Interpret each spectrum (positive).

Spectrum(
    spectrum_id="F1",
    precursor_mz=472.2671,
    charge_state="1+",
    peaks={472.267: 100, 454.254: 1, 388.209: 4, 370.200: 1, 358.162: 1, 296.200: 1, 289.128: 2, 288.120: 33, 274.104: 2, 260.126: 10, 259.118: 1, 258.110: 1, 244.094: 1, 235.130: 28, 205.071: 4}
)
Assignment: Likely formula C25H39NO6 ([M+Na]+, ion C25H39NNaO6+). Estimated probability 0.99. Retention 354 s.
Peaks:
  m/z 205.071 C8H13O6+
  m/z 235.130 C12H20NaO3+
  m/z 260.126 C13H19NNaO3+
  m/z 274.104 C13H17NNaO4+
  m/z 288.120 C14H19NNaO4+
  m/z 388.209 C20H31NNaO5+ loss of C5H8O
  m/z 472.267 C25H39NNaO6+ (precursor)

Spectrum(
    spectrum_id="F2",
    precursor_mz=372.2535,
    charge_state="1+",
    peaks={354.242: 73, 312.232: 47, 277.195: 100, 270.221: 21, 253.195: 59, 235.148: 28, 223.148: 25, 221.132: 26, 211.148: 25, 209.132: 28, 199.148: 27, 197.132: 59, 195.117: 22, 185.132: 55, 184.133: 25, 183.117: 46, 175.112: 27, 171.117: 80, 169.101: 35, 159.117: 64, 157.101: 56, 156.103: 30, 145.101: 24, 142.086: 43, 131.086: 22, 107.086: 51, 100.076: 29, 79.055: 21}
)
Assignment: The ion is C23H34NO3+. Estimated probability 0.99. Retention 353 s.
Peaks:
  m/z 79.055 C6H7+
  m/z 100.076 C5H10NO+
  m/z 107.086 C8H11+
  m/z 131.086 C10H11+
  m/z 142.086 C7H12NO2+
  m/z 145.101 C11H13+
  m/z 156.103 C8H14NO2+
  m/z 157.101 C12H13+
  m/z 159.117 C12H15+
  m/z 169.101 C13H13+
  m/z 171.117 C13H15+
  m/z 175.112 C12H15O+
  m/z 183.117 C14H15+
  m/z 184.133 C10H18NO2+
  m/z 185.132 C14H17+
  m/z 195.117 C15H15+
  m/z 197.132 C15H17+
  m/z 199.148 C15H19+
  m/z 209.132 C16H17+
  m/z 211.148 C16H19+
  m/z 223.148 C17H19+
  m/z 253.195 C19H25+
  m/z 270.221 C19H28N+
  m/z 277.195 C21H25+ loss of C2H9NO3
  m/z 312.232 C21H30NO+ loss of C2H4O2
  m/z 354.242 C23H32NO2+ loss of H2O

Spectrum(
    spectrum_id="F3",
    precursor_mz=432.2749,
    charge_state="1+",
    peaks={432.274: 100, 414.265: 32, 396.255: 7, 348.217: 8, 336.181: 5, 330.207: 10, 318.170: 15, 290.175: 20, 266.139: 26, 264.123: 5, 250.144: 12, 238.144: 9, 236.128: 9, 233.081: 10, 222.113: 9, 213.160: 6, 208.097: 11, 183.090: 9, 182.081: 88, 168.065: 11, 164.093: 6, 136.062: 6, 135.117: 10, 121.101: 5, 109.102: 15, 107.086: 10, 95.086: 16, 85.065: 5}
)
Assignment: The ion is C25H38NO5+. Estimated probability 1.00. Retention 354 s.
Peaks:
  m/z 85.065 C5H9O+
  m/z 95.086 C7H11+
  m/z 107.086 C8H11+
  m/z 109.102 C8H13+
  m/z 121.101 C9H13+
  m/z 135.117 C10H15+
  m/z 168.065 C8H10NO3+
  m/z 182.081 C9H12NO3+
  m/z 183.090 C9H13NO3+•
  m/z 208.097 C11H14NO3+
  m/z 222.113 C12H16NO3+
  m/z 233.081 C13H13O4+
  m/z 236.128 C13H18NO3+
  m/z 238.144 C13H20NO3+
  m/z 250.144 C14H20NO3+
  m/z 264.123 C14H18NO4+
  m/z 266.139 C14H20NO4+
  m/z 290.175 C17H24NO3+
  m/z 318.170 C18H24NO4+
  m/z 330.207 C20H28NO3+
  m/z 336.181 C18H26NO5+ loss of C7H12
  m/z 348.217 C20H30NO4+ loss of C5H8O
  m/z 396.255 C25H34NO3+ loss of 2 H2O
  m/z 414.265 C25H36NO4+ loss of H2O
  m/z 432.274 C25H38NO5+ (precursor)

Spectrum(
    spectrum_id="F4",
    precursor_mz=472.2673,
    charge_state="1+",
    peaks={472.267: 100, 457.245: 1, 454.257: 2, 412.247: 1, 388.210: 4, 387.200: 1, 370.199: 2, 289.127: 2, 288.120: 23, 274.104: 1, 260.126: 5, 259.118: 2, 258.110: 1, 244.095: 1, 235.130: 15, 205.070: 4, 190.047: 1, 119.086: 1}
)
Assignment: Likely formula C25H39NO6 ([M+Na]+, ion C25H39NNaO6+). Likely class: Prenol lipids. Estimated probability 0.99. Retention 349 s.
Peaks:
  m/z 205.070 C8H13O6+
  m/z 235.130 C12H20NaO3+
  m/z 258.110 C13H17NNaO3+
  m/z 259.118 C12H19O6+
  m/z 260.126 C13H19NNaO3+
  m/z 274.104 C13H17NNaO4+
  m/z 288.120 C14H19NNaO4+
  m/z 370.199 C20H29NNaO4+
  m/z 454.257 C25H37NNaO5+ loss of H2O
  m/z 472.267 C25H39NNaO6+ (precursor)

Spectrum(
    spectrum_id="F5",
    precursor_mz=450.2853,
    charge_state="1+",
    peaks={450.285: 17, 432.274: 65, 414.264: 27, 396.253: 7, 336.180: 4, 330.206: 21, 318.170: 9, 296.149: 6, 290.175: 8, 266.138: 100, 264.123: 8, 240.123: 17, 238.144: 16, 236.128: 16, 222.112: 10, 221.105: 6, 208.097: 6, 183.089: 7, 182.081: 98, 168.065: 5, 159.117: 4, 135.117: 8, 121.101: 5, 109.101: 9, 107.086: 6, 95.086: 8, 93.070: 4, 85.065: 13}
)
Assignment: The ion is C25H40NO6+. Estimated probability 1.00. Retention 357 s.
Peaks:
  m/z 85.065 C5H9O+
  m/z 95.086 C7H11+
  m/z 107.086 C8H11+
  m/z 109.101 C8H13+
  m/z 121.101 C9H13+
  m/z 135.117 C10H15+
  m/z 168.065 C8H10NO3+
  m/z 182.081 C9H12NO3+
  m/z 208.097 C11H14NO3+
  m/z 222.112 C12H16NO3+
  m/z 236.128 C13H18NO3+
  m/z 238.144 C13H20NO3+
  m/z 240.123 C12H18NO4+
  m/z 264.123 C14H18NO4+
  m/z 266.138 C14H20NO4+
  m/z 290.175 C17H24NO3+
  m/z 296.149 C15H22NO5+
  m/z 318.170 C18H24NO4+
  m/z 330.206 C20H28NO3+
  m/z 396.253 C25H34NO3+ loss of 3 H2O
  m/z 414.264 C25H36NO4+ loss of 2 H2O
  m/z 432.274 C25H38NO5+ loss of H2O
  m/z 450.285 C25H40NO6+ (precursor)

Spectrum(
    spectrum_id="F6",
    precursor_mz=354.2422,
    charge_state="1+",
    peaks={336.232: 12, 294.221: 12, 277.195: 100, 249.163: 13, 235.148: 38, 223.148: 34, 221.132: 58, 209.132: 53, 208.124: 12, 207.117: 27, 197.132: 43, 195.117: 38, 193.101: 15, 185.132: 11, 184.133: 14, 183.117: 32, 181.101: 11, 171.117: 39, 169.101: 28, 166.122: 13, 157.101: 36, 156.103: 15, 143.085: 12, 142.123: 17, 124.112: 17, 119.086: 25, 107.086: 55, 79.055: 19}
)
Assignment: The ion is C23H32NO2+. Estimated probability 1.00. Retention 361 s.
Peaks:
  m/z 79.055 C6H7+
  m/z 107.086 C8H11+
  m/z 119.086 C9H11+
  m/z 124.112 C8H14N+
  m/z 142.123 C8H16NO+
  m/z 143.085 C11H11+
  m/z 156.103 C8H14NO2+
  m/z 157.101 C12H13+
  m/z 166.122 C10H16NO+
  m/z 169.101 C13H13+
  m/z 171.117 C13H15+
  m/z 181.101 C14H13+
  m/z 183.117 C14H15+
  m/z 184.133 C10H18NO2+
  m/z 185.132 C14H17+
  m/z 193.101 C15H13+
  m/z 195.117 C15H15+
  m/z 197.132 C15H17+
  m/z 207.117 C16H15+
  m/z 208.124 C16H16+•
  m/z 209.132 C16H17+
  m/z 221.132 C17H17+
  m/z 223.148 C17H19+
  m/z 235.148 C18H19+
  m/z 249.163 C19H21+
  m/z 277.195 C21H25+ loss of C2H7NO2
  m/z 294.221 C21H28N+ loss of C2H4O2
  m/z 336.232 C23H30NO+ loss of H2O

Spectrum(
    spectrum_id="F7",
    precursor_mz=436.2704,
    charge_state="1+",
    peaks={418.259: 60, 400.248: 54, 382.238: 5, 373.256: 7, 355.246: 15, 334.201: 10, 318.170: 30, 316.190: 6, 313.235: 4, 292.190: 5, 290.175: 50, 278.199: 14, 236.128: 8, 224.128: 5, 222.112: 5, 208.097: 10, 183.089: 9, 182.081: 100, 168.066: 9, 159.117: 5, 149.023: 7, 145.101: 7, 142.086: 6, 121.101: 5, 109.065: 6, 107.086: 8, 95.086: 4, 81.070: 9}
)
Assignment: Likely formula C24H37NO6 ([M+H]+, ion C24H38NO6+). Estimated probability 0.97. Retention 349 s.
Peaks:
  m/z 81.070 C6H9+
  m/z 95.086 C7H11+
  m/z 107.086 C8H11+
  m/z 109.065 C7H9O+
  m/z 121.101 C9H13+
  m/z 142.086 C7H12NO2+
  m/z 145.101 C11H13+
  m/z 149.023 C8H5O3+
  m/z 159.117 C12H15+
  m/z 168.066 C8H10NO3+
  m/z 182.081 C9H12NO3+
  m/z 208.097 C11H14NO3+
  m/z 222.112 C12H16NO3+
  m/z 224.128 C12H18NO3+
  m/z 236.128 C13H18NO3+
  m/z 290.175 C17H24NO3+
  m/z 292.190 C17H26NO3+
  m/z 316.190 C19H26NO3+
  m/z 318.170 C18H24NO4+
  m/z 334.201 C19H28NO4+
  m/z 382.238 C24H32NO3+ loss of 3 H2O
  m/z 400.248 C24H34NO4+ loss of 2 H2O
  m/z 418.259 C24H36NO5+ loss of H2O

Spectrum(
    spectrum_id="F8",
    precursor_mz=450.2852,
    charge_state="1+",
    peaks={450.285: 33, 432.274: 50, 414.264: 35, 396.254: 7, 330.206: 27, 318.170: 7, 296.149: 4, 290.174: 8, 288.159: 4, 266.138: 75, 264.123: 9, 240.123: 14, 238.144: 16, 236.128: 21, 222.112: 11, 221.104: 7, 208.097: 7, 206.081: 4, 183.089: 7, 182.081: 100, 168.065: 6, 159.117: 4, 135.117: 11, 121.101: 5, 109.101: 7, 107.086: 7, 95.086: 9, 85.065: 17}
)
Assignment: The ion is C25H40NO6+. Likely class: Prenol lipids. Estimated probability 1.00. Retention 351 s.
Peaks:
  m/z 85.065 C5H9O+
  m/z 95.086 C7H11+
  m/z 107.086 C8H11+
  m/z 109.101 C8H13+
  m/z 121.101 C9H13+
  m/z 135.117 C10H15+
  m/z 159.117 C12H15+
  m/z 168.065 C8H10NO3+
  m/z 182.081 C9H12NO3+
  m/z 206.081 C11H12NO3+
  m/z 208.097 C11H14NO3+
  m/z 222.112 C12H16NO3+
  m/z 236.128 C13H18NO3+
  m/z 238.144 C13H20NO3+
  m/z 240.123 C12H18NO4+
  m/z 264.123 C14H18NO4+
  m/z 266.138 C14H20NO4+
  m/z 290.174 C17H24NO3+
  m/z 318.170 C18H24NO4+
  m/z 330.206 C20H28NO3+
  m/z 396.254 C25H34NO3+ loss of 3 H2O
  m/z 414.264 C25H36NO4+ loss of 2 H2O
  m/z 432.274 C25H38NO5+ loss of H2O
  m/z 450.285 C25H40NO6+ (precursor)

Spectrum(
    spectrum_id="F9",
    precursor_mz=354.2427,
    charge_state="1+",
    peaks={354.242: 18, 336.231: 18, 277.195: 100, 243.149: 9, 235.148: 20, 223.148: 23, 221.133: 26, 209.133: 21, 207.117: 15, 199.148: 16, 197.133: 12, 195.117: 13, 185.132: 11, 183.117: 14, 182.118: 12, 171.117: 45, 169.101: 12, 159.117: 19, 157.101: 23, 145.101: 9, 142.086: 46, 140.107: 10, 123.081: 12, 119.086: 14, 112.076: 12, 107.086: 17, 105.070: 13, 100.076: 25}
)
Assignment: The ion is C23H32NO2+. Estimated probability 1.00. Retention 353 s.
Peaks:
  m/z 100.076 C5H10NO+
  m/z 105.070 C8H9+
  m/z 107.086 C8H11+
  m/z 112.076 C6H10NO+
  m/z 119.086 C9H11+
  m/z 123.081 C8H11O+
  m/z 140.107 C8H14NO+
  m/z 142.086 C7H12NO2+
  m/z 145.101 C11H13+
  m/z 157.101 C12H13+
  m/z 159.117 C12H15+
  m/z 169.101 C13H13+
  m/z 171.117 C13H15+
  m/z 182.118 C10H16NO2+
  m/z 183.117 C14H15+
  m/z 185.132 C14H17+
  m/z 195.117 C15H15+
  m/z 197.133 C15H17+
  m/z 199.148 C15H19+
  m/z 207.117 C16H15+
  m/z 209.133 C16H17+
  m/z 221.133 C17H17+
  m/z 223.148 C17H19+
  m/z 235.148 C18H19+
  m/z 277.195 C21H25+ loss of C2H7NO2
  m/z 336.231 C23H30NO+ loss of H2O
  m/z 354.242 C23H32NO2+ (precursor)

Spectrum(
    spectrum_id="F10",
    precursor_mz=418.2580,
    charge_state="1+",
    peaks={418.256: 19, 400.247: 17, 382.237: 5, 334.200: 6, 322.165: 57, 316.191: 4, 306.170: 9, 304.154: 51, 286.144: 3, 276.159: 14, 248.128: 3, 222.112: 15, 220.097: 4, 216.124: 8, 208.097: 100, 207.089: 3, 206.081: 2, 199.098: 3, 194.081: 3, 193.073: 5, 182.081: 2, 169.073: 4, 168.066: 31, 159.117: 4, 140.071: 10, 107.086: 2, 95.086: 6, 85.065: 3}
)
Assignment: Likely formula C24H35NO5 ([M+H]+, ion C24H36NO5+). Estimated probability 0.92. Retention 356 s.
Peaks:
  m/z 95.086 C7H11+
  m/z 140.071 C7H10NO2+
  m/z 159.117 C12H15+
  m/z 168.066 C8H10NO3+
  m/z 208.097 C11H14NO3+
  m/z 216.124 C10H18NO4+
  m/z 222.112 C12H16NO3+
  m/z 276.159 C16H22NO3+
  m/z 304.154 C17H22NO4+
  m/z 306.170 C17H24NO4+
  m/z 322.165 C17H24NO5+ loss of C7H12
  m/z 334.200 C19H28NO4+ loss of C5H8O
  m/z 382.237 C24H32NO3+ loss of 2 H2O
  m/z 400.247 C24H34NO4+ loss of H2O
  m/z 418.256 C24H36NO5+ (precursor)

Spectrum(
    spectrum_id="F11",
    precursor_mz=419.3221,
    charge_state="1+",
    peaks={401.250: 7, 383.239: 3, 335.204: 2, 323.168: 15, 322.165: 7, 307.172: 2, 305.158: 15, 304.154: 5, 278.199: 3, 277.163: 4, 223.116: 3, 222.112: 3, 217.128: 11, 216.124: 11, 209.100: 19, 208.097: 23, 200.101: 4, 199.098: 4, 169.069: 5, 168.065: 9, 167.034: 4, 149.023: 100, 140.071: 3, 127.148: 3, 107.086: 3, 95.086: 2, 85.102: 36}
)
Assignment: Not annotated. Retention 354 s.

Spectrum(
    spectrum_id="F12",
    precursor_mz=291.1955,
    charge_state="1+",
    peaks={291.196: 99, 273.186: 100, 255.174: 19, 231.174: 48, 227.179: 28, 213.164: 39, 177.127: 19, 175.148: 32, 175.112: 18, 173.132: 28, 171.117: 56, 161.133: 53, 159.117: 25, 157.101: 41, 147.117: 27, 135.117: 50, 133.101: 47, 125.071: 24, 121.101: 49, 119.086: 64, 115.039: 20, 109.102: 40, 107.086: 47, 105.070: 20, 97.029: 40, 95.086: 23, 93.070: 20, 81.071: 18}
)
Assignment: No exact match. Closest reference: Walleminone, C=C1CC(O)C(O)C(C)C(=O)CC2C1CC2(C)C ([M+H-H2O]+ 235.1693), shifted by +56.0262 (+C3H4O). Ion formula C18H27O3+. The scaffold is a hypothesis. Retention 359 s.
Peaks:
  m/z 81.071 C6H9+
  m/z 93.070 C7H9+
  m/z 95.086 C7H11+
  m/z 105.070 C8H9+
  m/z 107.086 C8H11+
  m/z 109.102 C8H13+
  m/z 119.086 C9H11+
  m/z 121.101 C9H13+
  m/z 133.101 C10H13+
  m/z 135.117 C10H15+
  m/z 147.117 C11H15+
  m/z 157.101 C12H13+
  m/z 159.117 C12H15+
  m/z 161.133 C12H17+
  m/z 171.117 C13H15+
  m/z 173.132 C13H17+
  m/z 175.112 C12H15O+
  m/z 175.148 C13H19+
  m/z 177.127 C12H17O+
  m/z 231.174 C16H23O+ loss of C2H4O2
  m/z 255.174 C18H23O+ loss of 2 H2O
  m/z 273.186 C18H25O2+ loss of H2O
  m/z 291.196 C18H27O3+ (precursor)

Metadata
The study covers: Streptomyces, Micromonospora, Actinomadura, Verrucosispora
MS platform: Q Exactive
This injection: extract: ethyl acetate; strain: PTE-034; medium: medium A1; material: bacterial culture crude extract; time: 7 days; method: Q Exactive, C18, positive mode
Project: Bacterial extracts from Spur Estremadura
